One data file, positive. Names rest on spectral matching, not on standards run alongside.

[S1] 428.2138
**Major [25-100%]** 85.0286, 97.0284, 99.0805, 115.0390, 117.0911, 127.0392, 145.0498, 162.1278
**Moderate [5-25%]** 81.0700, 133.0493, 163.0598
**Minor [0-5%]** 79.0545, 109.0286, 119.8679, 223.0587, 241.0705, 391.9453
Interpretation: Composition C17H34NO11+; not identified further. Observed at 88 s.
Annotated peaks: 81.0700 = C6H9+; 85.0286 = C4H5O2+; 97.0284 = C5H5O2+; 99.0805 = C6H11O+; 115.0390 = C5H7O3+; 117.0911 = C6H13O2+; 127.0392 = C6H7O3+; 133.0493 = C5H9O4+; 145.0498 = C6H9O4+; 162.1278 = C11H16N+; 163.0598 = C6H11O5+

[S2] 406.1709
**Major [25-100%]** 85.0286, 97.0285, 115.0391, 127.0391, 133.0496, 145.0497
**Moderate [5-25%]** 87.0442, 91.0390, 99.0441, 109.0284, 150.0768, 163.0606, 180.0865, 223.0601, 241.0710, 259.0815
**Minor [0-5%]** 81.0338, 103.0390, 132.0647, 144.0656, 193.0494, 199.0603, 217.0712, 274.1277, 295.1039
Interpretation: Ion C17H28NO10+, likely [M+NH4]+ of C17H24O10; structure open. Observed at 89 s.
Chance of each structure for C17H24O10 [M+NH4]+: 0.43 OC1COC(OCC2OC(Oc3ccccc3)C(O)C(O)C2O)C(O)C1O; 0.22 OCC1OC(OCC2OC(Oc3ccccc3)C(O)C(O)C2O)C(O)C1O; 0.04 OCC1(O)COC(OCC2OC(Oc3ccccc3)C(O)C(O)C2O)C1O; 0.31 other
Annotated peaks: 81.0338 = C5H5O+; 85.0286 = C4H5O2+; 87.0442 = C4H7O2+; 91.0390 = C3H7O3+; 97.0285 = C5H5O2+; 99.0441 = C5H7O2+; 103.0390 = C4H7O3+; 109.0284 = C6H5O2+; 115.0391 = C5H7O3+; 127.0391 = C6H7O3+; 133.0496 = C5H9O4+; 145.0497 = C6H9O4+; 150.0768 = C5H12NO4+; 163.0606 = C6H11O5+; 180.0865 = C6H14NO5+; 199.0603 = C9H11O5+; 223.0601 = C11H11O5+; 241.0710 = C11H13O6+; 259.0815 = C11H15O7+

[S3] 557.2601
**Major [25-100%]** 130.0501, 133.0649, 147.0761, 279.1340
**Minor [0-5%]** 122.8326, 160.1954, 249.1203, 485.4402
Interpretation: Composition C28H37N4O8+; not identified further. Likely class: Carboxylic acids and derivatives. Observed at 90 s.
Chance of each structure for C14H18N2O4 [2M+H]+: 0.12 NC(CCC(=O)NC1CCOc2ccccc21)C(=O)O (in silico); 0.06 NC(=O)CCC(NCC=Cc1ccc(O)cc1)C(=O)O (in silico); 0.82 other
Annotated peaks: 130.0501 = C5H8NO3+; 133.0649 = C9H9O+; 147.0761 = C5H11N2O3+; 279.1340 = C14H19N2O4+

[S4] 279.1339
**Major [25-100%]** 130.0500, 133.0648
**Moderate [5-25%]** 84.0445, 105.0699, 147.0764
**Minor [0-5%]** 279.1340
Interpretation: Ion C14H19N2O4+, likely [M+H]+ of C14H18N2O4; structure open. Likely class: Carboxylic acids and derivatives. Observed at 90 s.
Chance of each structure for C14H18N2O4 [M+H]+: 0.08 NC(=O)CCC(NCC=Cc1ccc(O)cc1)C(=O)O (in silico); 0.05 NC(CCC(=O)NC1CCOc2ccccc21)C(=O)O (in silico); 0.87 other
Annotated peaks: 84.0445 = C4H6NO+; 105.0699 = C8H9+; 130.0500 = C5H8NO3+; 133.0648 = C9H9O+; 147.0764 = C5H11N2O3+; 279.1340 = C14H19N2O4+ (precursor)

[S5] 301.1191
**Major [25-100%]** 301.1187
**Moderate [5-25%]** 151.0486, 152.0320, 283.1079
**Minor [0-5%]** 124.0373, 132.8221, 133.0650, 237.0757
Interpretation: Unknown. Observed at 93 s.

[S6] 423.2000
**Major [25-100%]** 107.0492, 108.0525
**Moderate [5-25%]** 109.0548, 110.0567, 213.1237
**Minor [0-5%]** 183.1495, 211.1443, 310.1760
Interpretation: Unknown. Observed at 94 s.

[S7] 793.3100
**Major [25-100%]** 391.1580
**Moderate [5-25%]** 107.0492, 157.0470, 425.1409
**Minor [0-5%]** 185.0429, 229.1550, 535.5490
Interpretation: Not annotated. Observed at 95 s.

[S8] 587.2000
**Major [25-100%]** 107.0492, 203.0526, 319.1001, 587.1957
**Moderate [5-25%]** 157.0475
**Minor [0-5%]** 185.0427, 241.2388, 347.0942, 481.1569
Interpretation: No confident match or formula. Observed at 97 s.

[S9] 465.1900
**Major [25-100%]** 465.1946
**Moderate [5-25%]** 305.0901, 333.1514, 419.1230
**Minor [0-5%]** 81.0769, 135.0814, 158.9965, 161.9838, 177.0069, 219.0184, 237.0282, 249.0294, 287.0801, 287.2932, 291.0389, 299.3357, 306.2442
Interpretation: No confident match or formula. Observed at 102 s.

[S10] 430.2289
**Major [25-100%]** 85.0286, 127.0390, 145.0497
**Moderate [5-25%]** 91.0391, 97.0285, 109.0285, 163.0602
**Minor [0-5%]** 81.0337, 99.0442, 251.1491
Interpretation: Ion C17H36NO11+, likely [M+NH4]+ of C17H32O11; structure open. Likely class: Fatty Acyls. Observed at 104 s.
Chance of each structure for C17H32O11 [M+NH4]+: 0.07 CCCCCOC1OC(CO)C(OC2OC(CO)C(O)C(O)C2O)C(O)C1O; 0.04 CCCC(C)OC1OC(COC2OC(CO)C(O)C(O)C2O)C(O)C(O)C1O; 0.03 Isopentyl gentiobioside, CC(C)CCOC1OC(COC2OC(CO)C(O)C(O)C2O)C(O)C(O)C1O; 0.86 other
Annotated peaks: 85.0286 = C4H5O2+; 91.0391 = C3H7O3+; 97.0285 = C5H5O2+; 99.0442 = C5H7O2+; 109.0285 = C6H5O2+; 127.0390 = C6H7O3+; 145.0497 = C6H9O4+; 163.0602 = C6H11O5+

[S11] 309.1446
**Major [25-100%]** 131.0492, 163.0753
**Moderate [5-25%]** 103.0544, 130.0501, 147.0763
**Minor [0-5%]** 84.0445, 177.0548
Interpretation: Level 2: C15H20N2O5 | [M+H]+ | COc1cc(C=CCNC(CCC(N)=O)C(=O)O)ccc1O. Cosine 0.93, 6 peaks. Observed at 105 s.
Annotated peaks: 84.0445 = C4H6NO+; 103.0544 = C8H7+; 130.0501 = C5H8NO3+; 131.0492 = C9H7O+; 147.0763 = C5H11N2O3+; 163.0753 = C10H11O2+

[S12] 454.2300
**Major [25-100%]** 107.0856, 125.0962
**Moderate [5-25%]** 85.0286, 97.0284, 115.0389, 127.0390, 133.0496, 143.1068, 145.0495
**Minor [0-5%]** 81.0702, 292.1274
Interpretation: Ion C19H36NO11+, likely [M+NH4]+ of C19H32O11; structure open. Likely class: Fatty Acyls. Observed at 110 s.
Chance of each structure for C19H32O11 [M+NH4]+: 0.15 CC(=O)CCC=C(C)COC1OC(COC2OCC(O)(CO)C2O)C(O)C(O)C1O (in silico); 0.85 other
Annotated peaks: 81.0702 = C6H9+; 85.0286 = C4H5O2+; 97.0284 = C5H5O2+; 107.0856 = C8H11+; 115.0389 = C5H7O3+; 125.0962 = C8H13O+; 127.0390 = C6H7O3+; 133.0496 = C5H9O4+; 143.1068 = C8H15O2+; 145.0495 = C6H9O4+

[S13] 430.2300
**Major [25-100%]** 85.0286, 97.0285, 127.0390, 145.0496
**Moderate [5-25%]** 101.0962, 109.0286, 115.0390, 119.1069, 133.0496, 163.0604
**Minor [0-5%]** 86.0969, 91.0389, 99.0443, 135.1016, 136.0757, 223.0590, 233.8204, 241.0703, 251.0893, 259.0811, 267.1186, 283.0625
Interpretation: Ion C17H36NO11+, likely [M+NH4]+ of C17H32O11; structure open. Likely class: Fatty Acyls. Observed at 112 s.
Annotated peaks: 85.0286 = C4H5O2+; 97.0285 = C5H5O2+; 101.0962 = C6H13O+; 109.0286 = C6H5O2+; 115.0390 = C5H7O3+; 119.1069 = C6H15O2+; 127.0390 = C6H7O3+; 133.0496 = C5H9O4+; 145.0496 = C6H9O4+; 163.0604 = C6H11O5+

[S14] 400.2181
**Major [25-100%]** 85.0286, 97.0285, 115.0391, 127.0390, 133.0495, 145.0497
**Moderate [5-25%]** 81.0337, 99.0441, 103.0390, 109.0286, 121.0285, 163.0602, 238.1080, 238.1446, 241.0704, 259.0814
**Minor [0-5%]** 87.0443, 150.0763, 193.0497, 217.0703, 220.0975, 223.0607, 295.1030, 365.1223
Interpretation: Ion C16H34NO10+, likely [M+NH4]+ of C16H30O10; structure open. Likely class: Fatty Acyls. Observed at 114 s.
Chance of each structure for C16H30O10 [M+NH4]+: 0.13 CC(C)CCOC1OC(COC2OCC(O)C(O)C2O)C(O)C(O)C1O; 0.07 CCCCCOC1OC(COC2OCC(O)C(O)C2O)C(O)C(O)C1O (in silico); 0.80 other
Annotated peaks: 81.0337 = C5H5O+; 85.0286 = C4H5O2+; 97.0285 = C5H5O2+; 99.0441 = C5H7O2+; 103.0390 = C4H7O3+; 109.0286 = C6H5O2+; 115.0391 = C5H7O3+; 121.0285 = C7H5O2+; 127.0390 = C6H7O3+; 133.0495 = C5H9O4+; 145.0497 = C6H9O4+; 163.0602 = C6H11O5+; 238.1446 = C13H20NO3+

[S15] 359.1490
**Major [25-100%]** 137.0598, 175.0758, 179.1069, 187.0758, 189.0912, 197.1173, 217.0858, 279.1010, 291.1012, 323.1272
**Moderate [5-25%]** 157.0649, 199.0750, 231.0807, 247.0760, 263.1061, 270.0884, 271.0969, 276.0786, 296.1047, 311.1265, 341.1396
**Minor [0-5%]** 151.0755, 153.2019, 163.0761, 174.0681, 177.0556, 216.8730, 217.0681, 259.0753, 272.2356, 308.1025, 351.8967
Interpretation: [M+H]+ of C20H22O6. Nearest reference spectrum pinoresinol, COc1cc(C2OCC3C(c4ccc(O)c(OC)c4)OCC23)ccc1O; the fit is partial, so an isomer is as likely. Belongs to Lignans, neolignans and related compounds / Furanoid lignans. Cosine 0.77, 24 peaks. Observed at 117 s.
Annotated peaks: 137.0598 = C8H9O2+; 151.0755 = C9H11O2+; 157.0649 = C11H9O+; 175.0758 = C11H11O2+; 177.0556 = C10H9O3+; 187.0758 = C12H11O2+; 189.0912 = C12H13O2+; 199.0750 = C13H11O2+; 217.0858 = C13H13O3+; 231.0807 = C17H11O+; 247.0760 = C17H11O2+; 259.0753 = C18H11O2+; 263.1061 = C18H15O2+ loss of C2H8O4; 270.0884 = C16H14O4+•; 271.0969 = C16H15O4+ loss of C4H8O2; 279.1010 = C18H15O3+ loss of C2H8O3; 291.1012 = C19H15O3+ loss of CH8O3; 296.1047 = C18H16O4+•; 311.1265 = C19H19O4+ loss of CH4O2; 323.1272 = C20H19O4+ loss of 2 H2O; 341.1396 = C20H21O5+ loss of H2O

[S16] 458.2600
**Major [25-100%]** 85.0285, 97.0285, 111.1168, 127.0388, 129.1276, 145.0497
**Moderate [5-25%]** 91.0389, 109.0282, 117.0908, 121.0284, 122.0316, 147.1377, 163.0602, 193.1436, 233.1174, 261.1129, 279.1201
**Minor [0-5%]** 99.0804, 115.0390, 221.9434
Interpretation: Ion C19H40NO11+, likely [M+NH4]+ of C19H36O11; structure open. Likely class: Fatty Acyls. Observed at 120 s.
Chance of each structure for C19H36O11 [M+NH4]+: 0.30 CCCCCCCOC1OC(CO)C(OC2OC(CO)C(O)C(O)C2O)C(O)C1O; 0.06 CCCCCCCOC1OC(COC2OC(CO)C(O)C(O)C2O)C(O)C(O)C1O (in silico); 0.64 other
Annotated peaks: 85.0285 = C4H5O2+; 91.0389 = C3H7O3+; 97.0285 = C5H5O2+; 99.0804 = C6H11O+; 109.0282 = C6H5O2+; 111.1168 = C8H15+; 115.0390 = C5H7O3+; 117.0908 = C6H13O2+; 121.0284 = C7H5O2+; 127.0388 = C6H7O3+; 129.1276 = C8H17O+; 145.0497 = C6H9O4+; 147.1377 = C8H19O2+; 163.0602 = C6H11O5+; 193.1436 = C9H21O4+; 233.1174 = C14H17O3+

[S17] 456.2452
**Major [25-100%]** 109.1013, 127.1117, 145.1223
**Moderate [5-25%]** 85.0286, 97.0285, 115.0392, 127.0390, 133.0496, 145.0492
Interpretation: Ion C19H38NO11+, likely [M+NH4]+ of C19H34O11; structure open. Likely class: Fatty Acyls. Observed at 122 s.
Chance of each structure for C19H34O11 [M+NH4]+: 0.09 CCCCCC(=O)CCOC1OC(COC2OCC(O)(CO)C2O)C(O)C(O)C1O (in silico); 0.03 CCCCCC(=O)CCOC1OC(CO)C(O)C(O)C1OC1OCC(O)(CO)C1O (in silico); 0.88 other
Annotated peaks: 85.0286 = C4H5O2+; 97.0285 = C5H5O2+; 109.1013 = C8H13+; 115.0392 = C5H7O3+; 127.0390 = C6H7O3+; 127.1117 = C8H15O+; 133.0496 = C5H9O4+; 145.0492 = C6H9O4+; 145.1223 = C8H17O2+

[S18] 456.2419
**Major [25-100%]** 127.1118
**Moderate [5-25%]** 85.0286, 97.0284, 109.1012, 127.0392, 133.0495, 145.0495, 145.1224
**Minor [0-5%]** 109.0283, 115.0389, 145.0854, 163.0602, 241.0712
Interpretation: Ion C19H38NO11+, likely [M+NH4]+ of C19H34O11; structure open. Likely class: Fatty Acyls. Observed at 124 s.
Annotated peaks: 85.0286 = C4H5O2+; 97.0284 = C5H5O2+; 109.1012 = C8H13+; 115.0389 = C5H7O3+; 127.0392 = C6H7O3+; 127.1118 = C8H15O+; 133.0495 = C5H9O4+; 145.0495 = C6H9O4+; 145.1224 = C8H17O2+

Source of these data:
Species: Cucumis melo
Mass spectrometer: Q Exactive
Run details: treatment: Pseudomonas 1606 and 3610 together; material: root
Title: bacterized plants
Repository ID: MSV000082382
